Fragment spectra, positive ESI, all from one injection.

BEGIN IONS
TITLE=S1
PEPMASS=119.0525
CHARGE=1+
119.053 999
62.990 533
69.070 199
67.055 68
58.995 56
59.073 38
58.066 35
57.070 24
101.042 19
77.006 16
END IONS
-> C5H11OS+; most likely C5H10OS as [M+H]+. No structure assigned. Observed at 0.5 min.
Structure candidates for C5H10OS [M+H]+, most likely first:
3-methyl-1-sulfinylbutane, CC(C)CC=S=O, p=41%
1-sulfinylpentane, CCCCC=[S+][O-] (in silico), p=6%
2-methyl-1-sulfinylbutane, CCC(C)C=S=O, p=5%
none of these, p=48%
Assigned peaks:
57.070 = C4H9+
58.995 = C2H3S+
62.990 = CH3OS+
67.055 = C5H7+
69.070 = C5H9+
119.053 = C5H11OS+ precursor

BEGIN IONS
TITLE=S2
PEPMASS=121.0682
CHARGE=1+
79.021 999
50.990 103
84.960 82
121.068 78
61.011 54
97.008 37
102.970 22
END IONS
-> C5H13OS+; most likely C5H12OS as [M+H]+. No structure assigned. Observed at 0.8 min.
Assigned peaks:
50.990 = H3OS+
61.011 = C2H5S+
79.021 = C2H7OS+
121.068 = C5H13OS+ precursor

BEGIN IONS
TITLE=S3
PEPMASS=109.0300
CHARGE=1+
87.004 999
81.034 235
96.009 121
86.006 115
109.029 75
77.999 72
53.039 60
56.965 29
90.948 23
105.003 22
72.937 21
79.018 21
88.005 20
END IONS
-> No confident match or formula. Observed at 1.0 min.

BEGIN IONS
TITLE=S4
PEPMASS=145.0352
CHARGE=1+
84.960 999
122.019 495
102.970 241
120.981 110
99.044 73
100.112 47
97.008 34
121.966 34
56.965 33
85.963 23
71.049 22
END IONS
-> Unknown. Observed at 1.2 min.

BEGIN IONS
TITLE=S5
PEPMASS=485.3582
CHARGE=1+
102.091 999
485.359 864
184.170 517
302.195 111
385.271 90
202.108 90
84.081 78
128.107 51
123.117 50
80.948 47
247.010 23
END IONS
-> C26H49N2O6+; most likely C26H48N2O6 as [M+H]+. No structure assigned. Likely class: Piperidines. Observed at 1.4 min.
Structure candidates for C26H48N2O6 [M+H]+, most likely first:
CC1(C)CC(OC(=O)CCC(=O)OC2CC(C)(C)N(CCO)C(C)(C)C2)CC(C)(C)N1CCO, p=49%
CCON1C(C)(C)CC(OC(=O)CCC(=O)OC2CC(C)(C)N(OCC)C(C)(C)C2)CC1(C)C, p=5%
none of these, p=46%
Assigned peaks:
84.081 = C5H10N+
102.091 = C5H12NO+
123.117 = C9H15+
128.107 = C7H14NO+
184.170 = C11H22NO+
202.108 = C9H16NO4+
302.195 = C15H28NO5+
385.271 = C20H37N2O5+
485.359 = C26H49N2O6+ precursor

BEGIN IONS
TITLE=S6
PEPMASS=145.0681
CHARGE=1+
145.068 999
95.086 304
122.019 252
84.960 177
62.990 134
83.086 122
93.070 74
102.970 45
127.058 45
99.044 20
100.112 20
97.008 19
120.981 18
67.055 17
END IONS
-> Ion formula C7H13OS+; adduct and structure open. Observed at 1.5 min.
Assigned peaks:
62.990 = CH3OS+
67.055 = C5H7+
83.086 = C6H11+
93.070 = C7H9+
95.086 = C7H11+
127.058 = C7H11S+
145.068 = C7H13OS+ precursor

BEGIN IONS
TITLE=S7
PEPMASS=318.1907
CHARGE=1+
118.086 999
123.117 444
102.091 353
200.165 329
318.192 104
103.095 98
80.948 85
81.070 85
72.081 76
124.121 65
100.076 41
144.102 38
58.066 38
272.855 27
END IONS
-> Ion formula C15H28NO6+; adduct and structure open. Observed at 1.6 min.
Assigned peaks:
72.081 = C4H10N+
81.070 = C6H9+
100.076 = C5H10NO+
102.091 = C5H12NO+
118.086 = C5H12NO2+
123.117 = C9H15+
200.165 = C11H22NO2+
318.192 = C15H28NO6+ precursor

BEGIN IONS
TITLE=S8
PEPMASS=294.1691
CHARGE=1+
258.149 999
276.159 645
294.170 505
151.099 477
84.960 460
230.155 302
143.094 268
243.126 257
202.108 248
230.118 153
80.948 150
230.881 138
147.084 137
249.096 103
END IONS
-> Ion formula C14H25NNaO4+; adduct and structure open. Likely class: Fatty Acyls. This ion alone may not settle the call. Observed at 1.6 min.
Assigned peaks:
151.099 = C9H13NO+•
202.108 = C9H16NO4+
276.159 = C14H23NNaO3+
294.170 = C14H25NNaO4+ precursor

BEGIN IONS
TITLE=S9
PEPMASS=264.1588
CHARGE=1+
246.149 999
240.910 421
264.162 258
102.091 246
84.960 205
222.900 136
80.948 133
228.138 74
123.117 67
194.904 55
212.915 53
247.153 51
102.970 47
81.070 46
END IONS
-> Ion formula C15H22NO3+; adduct and structure open. Observed at 1.7 min.
Assigned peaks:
81.070 = C6H9+
102.091 = C5H12NO+
123.117 = C9H15+
228.138 = C15H18NO+
246.149 = C15H20NO2+
264.162 = C15H22NO3+ precursor

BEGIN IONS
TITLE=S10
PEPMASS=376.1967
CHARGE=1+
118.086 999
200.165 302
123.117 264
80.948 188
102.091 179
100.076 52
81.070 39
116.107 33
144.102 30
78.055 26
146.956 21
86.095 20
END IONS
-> C17H30NO8+; most likely C17H29NO8 as [M+H]+. No structure assigned. Observed at 1.7 min.
Assigned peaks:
100.076 = C5H10NO+
102.091 = C5H12NO+
118.086 = C5H12NO2+
123.117 = C9H15+
200.165 = C11H22NO2+

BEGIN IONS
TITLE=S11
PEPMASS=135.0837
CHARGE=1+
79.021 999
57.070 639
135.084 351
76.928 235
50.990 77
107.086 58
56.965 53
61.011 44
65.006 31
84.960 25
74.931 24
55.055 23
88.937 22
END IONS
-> C6H15OS+; most likely C6H14OS as [M+H]+. No structure assigned. Observed at 1.8 min.
Assigned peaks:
50.990 = H3OS+
57.070 = C4H9+
61.011 = C2H5S+
79.021 = C2H7OS+
135.084 = C6H15OS+ precursor

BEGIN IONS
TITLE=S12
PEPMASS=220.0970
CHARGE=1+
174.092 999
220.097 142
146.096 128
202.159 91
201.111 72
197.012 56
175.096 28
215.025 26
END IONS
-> Ion formula C12H14NO3+; adduct and structure open. Observed at 2.1 min.
Assigned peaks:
146.096 = C10H12N+
174.092 = C11H12NO+
220.097 = C12H14NO3+ precursor

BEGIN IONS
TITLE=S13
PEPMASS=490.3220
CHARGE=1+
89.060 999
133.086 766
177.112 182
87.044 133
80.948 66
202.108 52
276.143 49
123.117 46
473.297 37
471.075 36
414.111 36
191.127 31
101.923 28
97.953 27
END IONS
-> C21H48NO11+; most likely C21H44O11 as [M+NH4]+. No structure assigned. Likely class: Organooxygen compounds. Observed at 2.1 min.
Structure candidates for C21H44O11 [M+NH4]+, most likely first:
COCCOCCOCCOCCOCCOCCOCCOCCOCCOCCO, p=30%
OCCOCCOCCOCCOCCCOCCOCCOCCOCCOCCO (in silico), p=3%
CC(O)COCCOCCOCCOCCOCCOCCOCCOCCOCCO, p=3%
none of these, p=64%
Assigned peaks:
87.044 = C4H7O2+
89.060 = C4H9O2+
123.117 = C9H15+
133.086 = C6H13O3+
177.112 = C8H17O4+
202.108 = C9H16NO4+

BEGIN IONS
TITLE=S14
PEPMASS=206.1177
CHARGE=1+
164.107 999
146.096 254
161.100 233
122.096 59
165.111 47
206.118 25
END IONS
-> C12H16NO2+; most likely C12H15NO2 as [M+H]+. No structure assigned. Observed at 2.1 min.
Assigned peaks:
122.096 = C8H12N+
146.096 = C10H12N+
164.107 = C10H14NO+
206.118 = C12H16NO2+ precursor

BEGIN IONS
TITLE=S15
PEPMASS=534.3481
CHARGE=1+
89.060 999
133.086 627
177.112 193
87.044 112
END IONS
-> C23H52NO12+; most likely C23H48O12 as [M+NH4]+. No structure assigned. Likely class: Organooxygen compounds. Observed at 2.2 min.
Structure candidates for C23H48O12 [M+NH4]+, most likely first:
CC(O)COCCOCCOCCOCCOCCOCCOCCOCCOCCOCCO, p=30%
COCCOCCOCCOCCOCCOCCOCCOCCOCCOCCOCCO, p=28%
OCCCOCCOCCOCCOCCOCCOCCOCCOCCOCCOCCO, p=12%
CC(CO)OCCOCCOCCOCCOCCOCCOCCOCCOCCOCCO (in silico), p=3%
none of these, p=27%
Assigned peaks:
87.044 = C4H7O2+
89.060 = C4H9O2+
133.086 = C6H13O3+
177.112 = C8H17O4+

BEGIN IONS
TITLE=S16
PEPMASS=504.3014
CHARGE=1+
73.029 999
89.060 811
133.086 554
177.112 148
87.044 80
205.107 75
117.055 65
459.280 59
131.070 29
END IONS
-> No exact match. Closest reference: undecaethylene glycol, OCCOCCOCCOCCOCCOCCOCCOCCOCCOCCOCCO ([M+NH4]+ 520.3328), shifted by -16.0313 (-CH4). Formula C21H42O12, [M+NH4]+. The link is tentative. Observed at 2.2 min.
Assigned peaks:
73.029 = C3H5O2+
87.044 = C4H7O2+
89.060 = C4H9O2+
117.055 = C5H9O3+
131.070 = C6H11O3+
133.086 = C6H13O3+
177.112 = C8H17O4+
205.107 = C9H17O5+

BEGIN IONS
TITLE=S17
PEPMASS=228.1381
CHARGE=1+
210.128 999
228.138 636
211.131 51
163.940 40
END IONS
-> C15H18NO+; most likely C15H17NO as [M+H]+. No structure assigned. Observed at 2.2 min.
Structure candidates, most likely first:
9-hydroxy-1,3,3-trimethyl-1,2-dihydrocarbazol-9-ium, CC1CC(C)(C)C=C2C1=[N+](O)c1ccccc12 as [M]+, p=10%
2-(N-methylanilino)-1-phenylethanol, CN(CC(O)c1ccccc1)c1ccccc1 as [M+H]+, p=4%
Cc1cc(C)c2c(CO)c3c(nc2c1)CCC3 as [M+H]+, p=4%
none of these, p=82%
Assigned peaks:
210.128 = C15H16N+
228.138 = C15H18NO+ precursor

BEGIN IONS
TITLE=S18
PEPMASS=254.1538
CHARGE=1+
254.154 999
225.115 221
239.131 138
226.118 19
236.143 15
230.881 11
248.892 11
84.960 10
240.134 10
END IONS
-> C17H20NO+; most likely C17H19NO as [M+H]+. No structure assigned. Observed at 2.2 min.
Assigned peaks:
225.115 = C15H15NO+•
236.143 = C17H18N+
239.131 = C16H17NO+•
254.154 = C17H20NO+ precursor

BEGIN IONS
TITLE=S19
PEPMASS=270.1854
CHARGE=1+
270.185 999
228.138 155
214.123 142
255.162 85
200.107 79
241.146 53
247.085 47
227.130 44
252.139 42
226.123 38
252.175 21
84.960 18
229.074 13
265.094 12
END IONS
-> C18H24NO+; most likely C18H23NO as [M+H]+. No structure assigned. Observed at 2.3 min.
Assigned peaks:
200.107 = C13H14NO+
214.123 = C14H16NO+
226.123 = C15H16NO+
227.130 = C15H17NO+•
228.138 = C15H18NO+
241.146 = C16H19NO+•
252.175 = C18H22N+
255.162 = C17H21NO+•
270.185 = C18H24NO+ precursor

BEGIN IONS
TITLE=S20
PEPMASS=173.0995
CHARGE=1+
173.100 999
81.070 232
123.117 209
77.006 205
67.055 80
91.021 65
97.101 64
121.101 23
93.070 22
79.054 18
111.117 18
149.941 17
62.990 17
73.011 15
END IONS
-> Ion formula C9H17OS+; adduct and structure open. Observed at 2.3 min.
Assigned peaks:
62.990 = CH3OS+
67.055 = C5H7+
73.011 = C3H5S+
77.006 = C2H5OS+
79.054 = C6H7+
81.070 = C6H9+
91.021 = C3H7OS+
93.070 = C7H9+
97.101 = C7H13+
111.117 = C8H15+
121.101 = C9H13+
123.117 = C9H15+
173.100 = C9H17OS+ precursor

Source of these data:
Source given for the study: environmental samples
MS platform: Q Exactive
Preparation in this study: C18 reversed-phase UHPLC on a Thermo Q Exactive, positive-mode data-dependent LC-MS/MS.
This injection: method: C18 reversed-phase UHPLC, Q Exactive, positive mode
Title: EMP 500 Metabolomics
Tags: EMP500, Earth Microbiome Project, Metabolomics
